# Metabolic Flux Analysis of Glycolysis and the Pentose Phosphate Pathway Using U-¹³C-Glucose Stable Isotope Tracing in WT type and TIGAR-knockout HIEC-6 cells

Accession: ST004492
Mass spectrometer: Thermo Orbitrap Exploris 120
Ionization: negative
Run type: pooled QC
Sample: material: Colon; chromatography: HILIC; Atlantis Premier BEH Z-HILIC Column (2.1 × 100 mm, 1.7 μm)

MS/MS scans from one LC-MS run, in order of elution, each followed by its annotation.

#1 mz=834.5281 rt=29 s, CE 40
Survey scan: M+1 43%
- 59.014 [4]
- 78.959 [31] O3P-
- 116.929 [7]
- 152.996 [24] C3H6O5P-
- 201.072 [33]
- 202.079 [100]
- 203.087 [99]
- 281.249 [10] C18H33O2-
- 283.229 [5] C17H31O3-
- 283.265 [54] C18H35O2-
- 419.255 [20]
- 437.268 [7] C21H42O7P-
- 463.226 [4]
- 747.499 [24] C43H72O8P- (C3H5NO2 lost)
Assignment: [M-H]- of PS 40:6, C46H78NO10P (rule-based lipid annotation).

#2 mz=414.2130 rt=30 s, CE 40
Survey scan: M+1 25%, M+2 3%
- 55.019 [8] C3H3O-
- 99.009 [100] C4H3O3-
- 201.072 [10]
- 202.079 [32]
- 203.087 [30]
Assignment: Best formula C20H33NO8 as [M-H]-; not identified further.

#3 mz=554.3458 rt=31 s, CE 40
- 59.014 [23] C2H3O2-
- 78.959 [21] O3P-
- 140.012 [9] C2H7NO4P-
- 152.996 [3]
- 196.039 [3]
- 201.072 [7]
- 202.079 [31]
- 203.087 [33]
- 224.070 [5] C7H15NO5P-
- 242.045 [4]
- 255.233 [100] C16H31O2-
- 285.258 [4]
- 329.249 [49]
- 480.310 [48] C23H47NO7P- (C3H6O2 lost)
Assignment: Ion formula C26H53NO9P-; adduct and structure open. Likely class: Glycerophospholipids. Estimated probability 1.00.
